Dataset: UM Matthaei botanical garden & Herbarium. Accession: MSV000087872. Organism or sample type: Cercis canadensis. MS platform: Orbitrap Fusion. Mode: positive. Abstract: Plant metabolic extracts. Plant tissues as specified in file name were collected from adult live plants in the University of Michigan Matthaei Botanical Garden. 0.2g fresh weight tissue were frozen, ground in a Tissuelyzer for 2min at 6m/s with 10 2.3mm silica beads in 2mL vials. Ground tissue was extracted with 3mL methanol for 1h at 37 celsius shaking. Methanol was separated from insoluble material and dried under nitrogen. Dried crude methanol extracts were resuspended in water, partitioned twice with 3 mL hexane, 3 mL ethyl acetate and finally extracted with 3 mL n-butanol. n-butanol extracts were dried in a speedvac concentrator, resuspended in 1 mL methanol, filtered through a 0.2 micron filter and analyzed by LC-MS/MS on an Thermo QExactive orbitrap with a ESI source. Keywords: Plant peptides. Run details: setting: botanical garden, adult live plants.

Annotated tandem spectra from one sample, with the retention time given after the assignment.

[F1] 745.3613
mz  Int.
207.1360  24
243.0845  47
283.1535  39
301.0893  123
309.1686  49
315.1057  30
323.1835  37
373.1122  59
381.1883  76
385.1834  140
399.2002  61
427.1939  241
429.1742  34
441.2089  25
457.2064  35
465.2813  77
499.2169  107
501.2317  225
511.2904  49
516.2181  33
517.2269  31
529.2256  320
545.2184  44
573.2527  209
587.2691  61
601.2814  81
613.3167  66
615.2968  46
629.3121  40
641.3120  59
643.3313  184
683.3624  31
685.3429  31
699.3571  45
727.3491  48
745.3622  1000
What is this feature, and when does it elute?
Formula only (level 4): C34H46F2N10O7, [M+H]+. RT = 6.15 min

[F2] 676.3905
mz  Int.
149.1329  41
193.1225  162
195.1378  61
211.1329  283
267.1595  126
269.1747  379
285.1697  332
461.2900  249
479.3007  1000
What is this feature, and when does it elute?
Likely formula C33H54O13 ([M+NH4]+, ion C33H58NO13+). RT = 6.75 min

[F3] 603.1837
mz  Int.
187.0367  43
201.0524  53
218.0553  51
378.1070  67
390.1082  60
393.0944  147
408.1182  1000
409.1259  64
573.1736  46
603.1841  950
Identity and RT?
Likely formula C31H32O11 ([M+Na]+, ion C31H32NaO11+). Class: 2-arylbenzofuran flavonoids. RT = 6.24 min.
Candidates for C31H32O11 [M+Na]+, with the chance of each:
- 16% COc1cc(C(=O)C(CO)Oc2c(OC)cc(C3Oc4c(OC)cc(C=CC=O)cc4C3CO)cc2OC)ccc1O (in silico)
- 84% not listed

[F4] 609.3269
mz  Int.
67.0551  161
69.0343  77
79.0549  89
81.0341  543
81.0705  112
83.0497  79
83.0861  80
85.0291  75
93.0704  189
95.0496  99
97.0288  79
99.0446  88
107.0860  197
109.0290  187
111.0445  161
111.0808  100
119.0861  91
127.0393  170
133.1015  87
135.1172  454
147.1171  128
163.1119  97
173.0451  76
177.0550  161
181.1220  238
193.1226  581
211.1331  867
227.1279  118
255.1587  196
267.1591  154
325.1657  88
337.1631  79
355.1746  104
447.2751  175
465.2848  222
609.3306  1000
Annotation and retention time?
Ion formula C32H49O11+; adduct and structure open. RT = 6.51 min

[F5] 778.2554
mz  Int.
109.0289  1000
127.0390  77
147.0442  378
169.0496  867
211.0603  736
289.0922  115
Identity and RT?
Likely formula C36H40O18 ([M+NH4]+, ion C36H44NO18+). Class: Carboxylic acids and derivatives. RT = 6.18 min.
Candidates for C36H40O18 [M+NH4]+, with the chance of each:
- 11% CC(=O)OCC1OC(OC2(CO)OC(COC(=O)C=Cc3ccc(O)cc3)C(O)C2OC(=O)C=Cc2ccc(O)cc2)C(OC(C)=O)C(O)C1OC(C)=O (in silico)
- 7% CC(=O)OCC1OC(OC2(COC(C)=O)OC(COC(=O)C=Cc3ccc(O)cc3)C(O)C2OC(=O)C=Cc2ccc(O)cc2)C(OC(C)=O)C(O)C1O
- 5% CC(=O)OCC1OC(OC2OC=CC3C(OC(=O)C=Cc4ccc(OC(C)=O)cc4)C4OC4(COC(C)=O)C23)C(OC(C)=O)C(OC(C)=O)C1OC(C)=O
- 77% not listed

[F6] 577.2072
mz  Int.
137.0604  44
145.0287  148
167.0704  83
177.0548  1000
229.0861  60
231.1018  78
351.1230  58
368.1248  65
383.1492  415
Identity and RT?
Main product ions: 383.1492 C22H23O6+, 231.1018 C14H15O3+, 229.0861 C14H13O3+, 177.0548 C10H9O3+, 167.0704 C9H11O3+, 145.0287 C9H5O2+. Ion formula C32H33O10+; adduct and structure open. RT = 6.02 min

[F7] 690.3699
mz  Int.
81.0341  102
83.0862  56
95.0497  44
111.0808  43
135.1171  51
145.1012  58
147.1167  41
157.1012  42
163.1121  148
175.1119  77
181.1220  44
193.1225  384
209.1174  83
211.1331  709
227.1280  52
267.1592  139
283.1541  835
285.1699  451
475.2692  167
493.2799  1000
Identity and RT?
Likely formula C33H52O14 ([M+NH4]+, ion C33H56NO14+). RT = 6.32 min
